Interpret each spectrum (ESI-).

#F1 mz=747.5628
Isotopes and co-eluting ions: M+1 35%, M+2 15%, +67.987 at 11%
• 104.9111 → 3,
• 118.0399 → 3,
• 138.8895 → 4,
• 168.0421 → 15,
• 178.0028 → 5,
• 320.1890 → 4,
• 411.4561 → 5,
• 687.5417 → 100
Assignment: SM 34:1;O2, C39H79N2O6P, [M+HCOO]-; sphingomyelin by its class-specific fragments. Observed at 374 s. Energy setting: 35.
Peak assignments: m/z 687.5417 C38H76N2O6P- (loss of C2H4O2) | m/z 411.4561 C28H59O- | m/z 168.0421 C4H11NO4P-

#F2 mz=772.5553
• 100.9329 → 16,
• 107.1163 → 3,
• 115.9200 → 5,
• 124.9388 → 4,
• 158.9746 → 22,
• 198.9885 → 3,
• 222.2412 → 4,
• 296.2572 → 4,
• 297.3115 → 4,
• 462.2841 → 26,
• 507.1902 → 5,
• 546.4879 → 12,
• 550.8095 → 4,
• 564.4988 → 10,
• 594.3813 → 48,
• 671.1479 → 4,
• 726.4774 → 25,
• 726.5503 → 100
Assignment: The ion is C42H78NO11-. Likely class: Sphingolipids. Confidence 0.98. Observed at 376 s. Energy setting: 35.
Peak assignments: m/z 726.5503 C41H76NO9- (loss of CH2O2) | m/z 594.3813 C29H56NO11- | m/z 564.4988 C35H66NO4- | m/z 546.4879 C35H64NO3- | m/z 296.2572 C18H34NO2-

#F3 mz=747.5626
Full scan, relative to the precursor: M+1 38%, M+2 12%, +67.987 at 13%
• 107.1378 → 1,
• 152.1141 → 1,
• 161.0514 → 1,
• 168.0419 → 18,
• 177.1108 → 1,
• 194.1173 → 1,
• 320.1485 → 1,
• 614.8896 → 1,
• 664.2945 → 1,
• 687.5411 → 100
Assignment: Lipid: SM 34:1;O2 (C39H79N2O6P, [M+HCOO]-). Observed at 396 s. Energy setting: 35.
Peak assignments: m/z 687.5411 C38H76N2O6P- (loss of C2H4O2) | m/z 168.0419 C4H11NO4P-

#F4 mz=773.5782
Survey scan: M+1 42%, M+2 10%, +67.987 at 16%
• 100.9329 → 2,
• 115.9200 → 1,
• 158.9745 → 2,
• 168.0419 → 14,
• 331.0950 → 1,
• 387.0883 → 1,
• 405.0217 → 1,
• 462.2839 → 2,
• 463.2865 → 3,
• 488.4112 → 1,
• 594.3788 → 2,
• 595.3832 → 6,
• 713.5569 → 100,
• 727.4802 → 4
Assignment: SM 36:2;O2, C41H81N2O6P, [M+HCOO]-; sphingomyelin by its class-specific fragments. Observed at 396 s. Energy setting: 35.
Peak assignments: m/z 713.5569 C40H78N2O6P- (loss of C2H4O2) | m/z 168.0419 C4H11NO4P-

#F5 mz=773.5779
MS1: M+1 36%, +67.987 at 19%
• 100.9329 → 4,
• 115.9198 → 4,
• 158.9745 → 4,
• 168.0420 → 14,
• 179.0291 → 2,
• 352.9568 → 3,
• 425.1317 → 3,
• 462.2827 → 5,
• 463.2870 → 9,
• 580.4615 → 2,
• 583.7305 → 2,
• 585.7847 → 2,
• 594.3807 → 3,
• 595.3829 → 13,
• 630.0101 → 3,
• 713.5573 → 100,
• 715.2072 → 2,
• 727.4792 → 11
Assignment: SM 36:2;O2, C41H81N2O6P, [M+HCOO]-; sphingomyelin by its class-specific fragments. Observed at 399 s. Energy setting: 35.
Peak assignments: m/z 713.5573 C40H78N2O6P- (loss of C2H4O2) | m/z 168.0420 C4H11NO4P-

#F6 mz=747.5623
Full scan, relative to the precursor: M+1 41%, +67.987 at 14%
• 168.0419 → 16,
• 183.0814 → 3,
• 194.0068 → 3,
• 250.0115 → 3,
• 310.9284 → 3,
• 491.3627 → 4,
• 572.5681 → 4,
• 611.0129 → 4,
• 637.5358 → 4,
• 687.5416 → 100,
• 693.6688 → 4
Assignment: [M+HCOO]- of SM 34:1;O2, C39H79N2O6P (rule-based lipid annotation). Observed at 399 s. Energy setting: 35.
Peak assignments: m/z 687.5416 C38H76N2O6P- (loss of C2H4O2) | m/z 168.0419 C4H11NO4P-

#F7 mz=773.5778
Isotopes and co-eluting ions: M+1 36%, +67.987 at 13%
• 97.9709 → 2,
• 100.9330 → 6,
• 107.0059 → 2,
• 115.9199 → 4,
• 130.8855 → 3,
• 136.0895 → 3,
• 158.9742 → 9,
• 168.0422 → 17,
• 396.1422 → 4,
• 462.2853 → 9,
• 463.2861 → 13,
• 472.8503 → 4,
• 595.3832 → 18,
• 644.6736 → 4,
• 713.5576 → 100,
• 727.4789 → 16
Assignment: sphingomyelin; SM 36:2;O2; C41H81N2O6P; [M+HCOO]-. Observed at 402 s. Energy setting: 35.
Peak assignments: m/z 713.5576 C40H78N2O6P- (loss of C2H4O2) | m/z 168.0422 C4H11NO4P-

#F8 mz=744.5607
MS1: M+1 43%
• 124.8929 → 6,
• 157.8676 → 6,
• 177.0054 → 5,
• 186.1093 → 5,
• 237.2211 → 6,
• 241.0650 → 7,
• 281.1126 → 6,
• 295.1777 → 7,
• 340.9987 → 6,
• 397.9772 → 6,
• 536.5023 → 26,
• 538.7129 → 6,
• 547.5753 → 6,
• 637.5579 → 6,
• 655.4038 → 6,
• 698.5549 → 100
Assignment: The ion is C41H78NO10-. Likely class: Sphingolipids. Confidence 0.99. Observed at 406 s. Energy setting: 35.
Peak assignments: m/z 698.5549 C40H76NO8- (loss of CH2O2) | m/z 547.5753 C38H75O- | m/z 536.5023 C34H66NO3- | m/z 237.2211 C16H29O-

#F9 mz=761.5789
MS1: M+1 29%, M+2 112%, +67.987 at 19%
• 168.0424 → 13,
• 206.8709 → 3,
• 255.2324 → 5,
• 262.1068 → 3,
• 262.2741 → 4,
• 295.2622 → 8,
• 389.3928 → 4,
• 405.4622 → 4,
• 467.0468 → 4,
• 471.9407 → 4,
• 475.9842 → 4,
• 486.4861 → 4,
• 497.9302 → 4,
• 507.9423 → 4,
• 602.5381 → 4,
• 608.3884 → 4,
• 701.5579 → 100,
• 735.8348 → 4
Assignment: sphingomyelin; SM 35:1;O2; C40H81N2O6P; [M+HCOO]-. Observed at 406 s. Energy setting: 35.
Peak assignments: m/z 701.5579 C39H78N2O6P- (loss of C2H4O2) | m/z 486.4861 C30H64NO3- | m/z 295.2622 C19H35O2- | m/z 255.2324 C16H31O2- | m/z 168.0424 C4H11NO4P-

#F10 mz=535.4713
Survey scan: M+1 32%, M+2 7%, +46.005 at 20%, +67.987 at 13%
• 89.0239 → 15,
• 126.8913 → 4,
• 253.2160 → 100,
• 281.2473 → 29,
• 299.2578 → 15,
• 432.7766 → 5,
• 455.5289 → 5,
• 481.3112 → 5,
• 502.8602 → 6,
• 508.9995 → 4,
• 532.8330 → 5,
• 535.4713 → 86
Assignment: The ion is C34H63O4-. Likely class: Fatty Acyls. Confidence 0.99. Observed at 408 s. Energy setting: 35.
Peak assignments: m/z 535.4713 C34H63O4- (precursor) | m/z 299.2578 C18H35O3- | m/z 281.2473 C18H33O2- | m/z 253.2160 C16H29O2- | m/z 89.0239 C3H5O3-

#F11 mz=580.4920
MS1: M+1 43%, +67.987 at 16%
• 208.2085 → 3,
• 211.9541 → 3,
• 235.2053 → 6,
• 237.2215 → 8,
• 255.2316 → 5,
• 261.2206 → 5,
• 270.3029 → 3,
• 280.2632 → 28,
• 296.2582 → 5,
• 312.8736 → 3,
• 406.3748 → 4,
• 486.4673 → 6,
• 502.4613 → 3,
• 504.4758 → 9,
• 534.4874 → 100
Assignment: The ion is C35H66NO5-. Likely class: Fatty Acyls. Confidence 1.00. Observed at 409 s. Energy setting: 35.
Peak assignments: m/z 534.4874 C34H64NO3- (loss of CH2O2) | m/z 504.4758 C33H62NO2- (loss of C2H4O3) | m/z 486.4673 C33H60NO- (loss of C2H6O4) | m/z 296.2582 C18H34NO2- | m/z 280.2632 C18H34NO- | m/z 261.2206 C18H29O- | m/z 255.2316 C16H31O2- | m/z 237.2215 C16H29O- | m/z 235.2053 C16H27O-

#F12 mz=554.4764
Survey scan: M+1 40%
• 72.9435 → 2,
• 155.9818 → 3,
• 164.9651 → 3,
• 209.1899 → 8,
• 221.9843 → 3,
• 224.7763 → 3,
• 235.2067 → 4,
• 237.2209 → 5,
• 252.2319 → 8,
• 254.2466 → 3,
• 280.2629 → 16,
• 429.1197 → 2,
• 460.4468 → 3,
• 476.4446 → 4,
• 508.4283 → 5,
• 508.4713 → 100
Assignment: The ion is C33H64NO5-. Likely class: Sphingolipids. Confidence 1.00. Observed at 410 s. Energy setting: 35.
Peak assignments: m/z 508.4713 C32H62NO3- (loss of CH2O2) | m/z 476.4446 C31H58NO2- (loss of C2H6O3) | m/z 280.2629 C18H34NO- | m/z 252.2319 C16H30NO- | m/z 237.2209 C16H29O- | m/z 209.1899 C14H25O-

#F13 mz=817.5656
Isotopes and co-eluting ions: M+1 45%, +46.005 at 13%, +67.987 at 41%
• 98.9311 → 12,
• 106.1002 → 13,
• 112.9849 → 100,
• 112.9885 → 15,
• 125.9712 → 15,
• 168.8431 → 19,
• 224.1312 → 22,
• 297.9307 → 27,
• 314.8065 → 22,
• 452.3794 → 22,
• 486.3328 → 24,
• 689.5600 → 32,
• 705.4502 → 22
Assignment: The ion is C41H83N2NaO10P-. Another ion of the same compound would help confirm this. Confidence 0.95. Observed at 413 s. Energy setting: 35.
Peak assignments: m/z 112.9849 C2H2NaO4-

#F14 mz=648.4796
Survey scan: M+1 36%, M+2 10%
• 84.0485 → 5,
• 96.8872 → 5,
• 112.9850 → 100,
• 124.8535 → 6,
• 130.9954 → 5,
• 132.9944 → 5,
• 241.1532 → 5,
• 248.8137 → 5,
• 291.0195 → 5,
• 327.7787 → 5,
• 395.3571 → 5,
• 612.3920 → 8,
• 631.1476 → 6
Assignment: The ion is C36H67NNaO7-. Another ion of the same compound would help confirm this. Confidence 0.97. Observed at 414 s. Energy setting: 35.
Peak assignments: m/z 130.9954 C2H4NaO5- | m/z 112.9850 C2H2NaO4-

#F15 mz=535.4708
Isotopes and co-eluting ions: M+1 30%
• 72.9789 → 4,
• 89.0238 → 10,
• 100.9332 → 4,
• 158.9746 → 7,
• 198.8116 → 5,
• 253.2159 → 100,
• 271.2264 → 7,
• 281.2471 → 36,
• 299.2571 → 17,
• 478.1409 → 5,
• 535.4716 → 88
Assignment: The ion is C34H63O4-. Likely class: Fatty Acyls. Confidence 0.99. Observed at 414 s. Energy setting: 35.
Peak assignments: m/z 535.4716 C34H63O4- (precursor) | m/z 299.2571 C18H35O3- | m/z 281.2471 C18H33O2- | m/z 271.2264 C16H31O3- | m/z 253.2159 C16H29O2- | m/z 89.0238 C3H5O3-

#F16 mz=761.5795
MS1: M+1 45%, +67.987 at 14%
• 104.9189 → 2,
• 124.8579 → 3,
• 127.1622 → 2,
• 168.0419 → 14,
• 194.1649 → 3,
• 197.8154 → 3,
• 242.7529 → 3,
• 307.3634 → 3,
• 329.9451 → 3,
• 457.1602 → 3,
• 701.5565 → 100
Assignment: [M+HCOO]- of SM 35:1;O2, C40H81N2O6P (rule-based lipid annotation). Only the total of carbons and double bonds is known. Observed at 415 s. Energy setting: 35.
Peak assignments: m/z 701.5565 C39H78N2O6P- (loss of C2H4O2) | m/z 168.0419 C4H11NO4P-

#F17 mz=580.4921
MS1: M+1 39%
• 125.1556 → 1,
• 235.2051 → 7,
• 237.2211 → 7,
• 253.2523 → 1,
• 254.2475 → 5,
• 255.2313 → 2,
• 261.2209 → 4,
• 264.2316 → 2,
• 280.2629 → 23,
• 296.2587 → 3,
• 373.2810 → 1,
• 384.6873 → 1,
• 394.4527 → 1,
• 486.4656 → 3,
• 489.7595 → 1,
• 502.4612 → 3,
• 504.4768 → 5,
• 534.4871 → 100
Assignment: The ion is C35H66NO5-. Confidence 1.00. Observed at 415 s. Energy setting: 35.
Peak assignments: m/z 534.4871 C34H64NO3- (loss of CH2O2) | m/z 504.4768 C33H62NO2- (loss of C2H4O3) | m/z 280.2629 C18H34NO- | m/z 261.2209 C18H29O- | m/z 254.2475 C16H32NO- | m/z 237.2211 C16H29O- | m/z 235.2051 C16H27O-

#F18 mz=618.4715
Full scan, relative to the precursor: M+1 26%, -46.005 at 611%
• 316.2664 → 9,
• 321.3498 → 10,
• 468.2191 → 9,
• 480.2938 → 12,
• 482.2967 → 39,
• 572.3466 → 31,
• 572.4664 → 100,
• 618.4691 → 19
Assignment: The ion is C37H64NO6-. Confidence 0.96. Observed at 415 s. Energy setting: 35.
Peak assignments: m/z 618.4691 C37H64NO6- (precursor) | m/z 572.4664 C36H62NO4- (loss of CH2O2) | m/z 321.3498 C23H45- | m/z 316.2664 C21H34NO-

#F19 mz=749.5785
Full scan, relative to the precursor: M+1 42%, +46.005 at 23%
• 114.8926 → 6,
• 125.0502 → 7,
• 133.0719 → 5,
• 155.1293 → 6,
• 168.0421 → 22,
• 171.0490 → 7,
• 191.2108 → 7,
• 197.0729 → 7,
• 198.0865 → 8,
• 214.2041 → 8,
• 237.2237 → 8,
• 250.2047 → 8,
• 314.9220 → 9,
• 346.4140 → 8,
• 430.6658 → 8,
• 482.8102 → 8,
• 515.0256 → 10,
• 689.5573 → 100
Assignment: sphingomyelin; SM 34:0;O2; C39H81N2O6P; [M+HCOO]-. Observed at 417 s. Energy setting: 35.
Peak assignments: m/z 689.5573 C38H78N2O6P- (loss of C2H4O2) | m/z 237.2237 C16H29O- | m/z 168.0421 C4H11NO4P-

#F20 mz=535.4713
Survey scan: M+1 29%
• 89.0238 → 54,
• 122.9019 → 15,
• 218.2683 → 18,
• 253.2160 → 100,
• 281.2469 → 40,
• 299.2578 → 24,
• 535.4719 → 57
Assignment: The ion is C34H63O4-. Confidence 0.99. Observed at 417 s. Energy setting: 35.
Peak assignments: m/z 535.4719 C34H63O4- (precursor) | m/z 299.2578 C18H35O3- | m/z 281.2469 C18H33O2- | m/z 253.2160 C16H29O2- | m/z 89.0238 C3H5O3-

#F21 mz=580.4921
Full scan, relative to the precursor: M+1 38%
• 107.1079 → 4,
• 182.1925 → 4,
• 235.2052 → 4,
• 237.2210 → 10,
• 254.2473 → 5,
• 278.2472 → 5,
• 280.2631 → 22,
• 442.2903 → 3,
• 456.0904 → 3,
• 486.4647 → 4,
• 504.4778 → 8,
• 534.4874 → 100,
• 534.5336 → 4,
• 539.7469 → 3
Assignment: The ion is C35H66NO5-. Likely class: Fatty Acyls. Confidence 1.00. Observed at 418 s. Energy setting: 35.
Peak assignments: m/z 534.4874 C34H64NO3- (loss of CH2O2) | m/z 504.4778 C33H62NO2- (loss of C2H4O3) | m/z 486.4647 C33H60NO- (loss of C2H6O4) | m/z 280.2631 C18H34NO- | m/z 278.2472 C18H32NO- | m/z 254.2473 C16H32NO- | m/z 237.2210 C16H29O-

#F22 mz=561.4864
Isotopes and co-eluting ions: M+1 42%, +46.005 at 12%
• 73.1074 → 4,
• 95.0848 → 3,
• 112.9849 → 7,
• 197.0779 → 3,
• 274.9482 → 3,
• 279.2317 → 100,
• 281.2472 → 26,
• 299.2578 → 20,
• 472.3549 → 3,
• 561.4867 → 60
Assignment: The ion is C36H65O4-. Likely class: Fatty Acyls. Confidence 0.99. Observed at 418 s. Energy setting: 35.
Peak assignments: m/z 561.4867 C36H65O4- (precursor) | m/z 299.2578 C18H35O3- | m/z 281.2472 C18H33O2- | m/z 279.2317 C18H31O2-

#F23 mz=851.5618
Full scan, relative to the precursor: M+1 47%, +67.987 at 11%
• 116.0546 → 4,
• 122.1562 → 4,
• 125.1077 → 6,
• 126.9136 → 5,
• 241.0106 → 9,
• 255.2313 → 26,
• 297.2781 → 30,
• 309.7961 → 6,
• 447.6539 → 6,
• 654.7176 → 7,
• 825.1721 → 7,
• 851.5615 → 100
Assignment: PI 16:0_19:0, C44H85O13P, [M-H]-; phosphatidylinositol by its class-specific fragments. Observed at 419 s. Energy setting: 35.
Peak assignments: m/z 851.5615 C44H84O13P- (precursor) | m/z 297.2781 C19H37O2- | m/z 255.2313 C16H31O2- | m/z 241.0106 C6H10O8P-

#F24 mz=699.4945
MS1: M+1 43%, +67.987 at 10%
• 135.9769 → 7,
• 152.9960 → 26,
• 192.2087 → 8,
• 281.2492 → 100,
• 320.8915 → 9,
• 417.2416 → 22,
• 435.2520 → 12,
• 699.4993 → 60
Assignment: Head-group and chain ions give phosphatidic acid: PA 18:1_18:1, C39H73O8P, [M-H]-. Observed at 420 s. Energy setting: 35.
Peak assignments: m/z 699.4993 C39H72O8P- (precursor) | m/z 435.2520 C21H40O7P- | m/z 417.2416 C21H38O6P- | m/z 281.2492 C18H33O2- | m/z 152.9960 C3H6O5P-

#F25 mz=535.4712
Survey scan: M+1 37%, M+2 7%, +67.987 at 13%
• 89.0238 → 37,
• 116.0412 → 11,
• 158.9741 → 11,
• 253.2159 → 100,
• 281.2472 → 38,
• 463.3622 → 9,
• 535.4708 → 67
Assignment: The ion is C34H63O4-. Likely class: Fatty Acyls. Confidence 0.99. Observed at 421 s. Energy setting: 35.
Peak assignments: m/z 535.4708 C34H63O4- (precursor) | m/z 281.2472 C18H33O2- | m/z 253.2159 C16H29O2- | m/z 89.0238 C3H5O3-

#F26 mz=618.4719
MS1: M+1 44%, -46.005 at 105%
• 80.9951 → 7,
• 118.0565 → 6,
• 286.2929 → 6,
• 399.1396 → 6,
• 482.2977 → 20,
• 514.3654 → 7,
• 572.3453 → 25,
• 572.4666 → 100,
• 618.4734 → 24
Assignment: The ion is C37H64NO6-. Confidence 0.96. Observed at 421 s. Energy setting: 35.
Peak assignments: m/z 618.4734 C37H64NO6- (precursor) | m/z 572.4666 C36H62NO4- (loss of CH2O2)

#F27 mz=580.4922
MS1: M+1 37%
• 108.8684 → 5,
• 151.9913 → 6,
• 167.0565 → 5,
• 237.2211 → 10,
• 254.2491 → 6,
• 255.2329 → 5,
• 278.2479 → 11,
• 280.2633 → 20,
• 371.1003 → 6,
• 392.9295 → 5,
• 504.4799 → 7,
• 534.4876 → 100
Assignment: The ion is C35H66NO5-. Likely class: Fatty Acyls. Confidence 1.00. Observed at 422 s. Energy setting: 35.
Peak assignments: m/z 534.4876 C34H64NO3- (loss of CH2O2) | m/z 504.4799 C33H62NO2- (loss of C2H4O3) | m/z 280.2633 C18H34NO- | m/z 278.2479 C18H32NO- | m/z 255.2329 C16H31O2- | m/z 254.2491 C16H32NO- | m/z 237.2211 C16H29O-

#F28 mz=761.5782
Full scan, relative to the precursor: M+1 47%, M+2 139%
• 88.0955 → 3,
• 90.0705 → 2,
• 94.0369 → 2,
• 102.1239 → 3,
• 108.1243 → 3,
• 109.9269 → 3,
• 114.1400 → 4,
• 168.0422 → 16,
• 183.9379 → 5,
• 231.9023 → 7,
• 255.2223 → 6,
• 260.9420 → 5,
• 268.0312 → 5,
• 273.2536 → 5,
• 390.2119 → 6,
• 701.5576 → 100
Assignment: Level 3: SM 35:1;O2 | C40H81N2O6P | [M+HCOO]-. Observed at 424 s. Energy setting: 35.
Peak assignments: m/z 701.5576 C39H78N2O6P- (loss of C2H4O2) | m/z 273.2536 C15H33N2O2- | m/z 168.0422 C4H11NO4P-

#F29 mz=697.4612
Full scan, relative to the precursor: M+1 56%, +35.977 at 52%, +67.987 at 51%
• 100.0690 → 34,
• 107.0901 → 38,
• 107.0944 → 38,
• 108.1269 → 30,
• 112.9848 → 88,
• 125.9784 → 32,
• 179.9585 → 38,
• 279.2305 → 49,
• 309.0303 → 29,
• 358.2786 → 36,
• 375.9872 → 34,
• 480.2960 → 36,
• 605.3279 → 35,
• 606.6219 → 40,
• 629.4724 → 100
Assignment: Unknown. Observed at 424 s. Energy setting: 35.

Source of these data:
Organism or sample type: Homo sapiens
Mass spectrometer: Obitrap ID-X Tribrid
Clinical group: deceased body donor
Material: tibial bone
Method: HILIC, negative ESI, metabolomics
Time: 790 days post-mortem
Decomposition stage: Skeletonised
Project: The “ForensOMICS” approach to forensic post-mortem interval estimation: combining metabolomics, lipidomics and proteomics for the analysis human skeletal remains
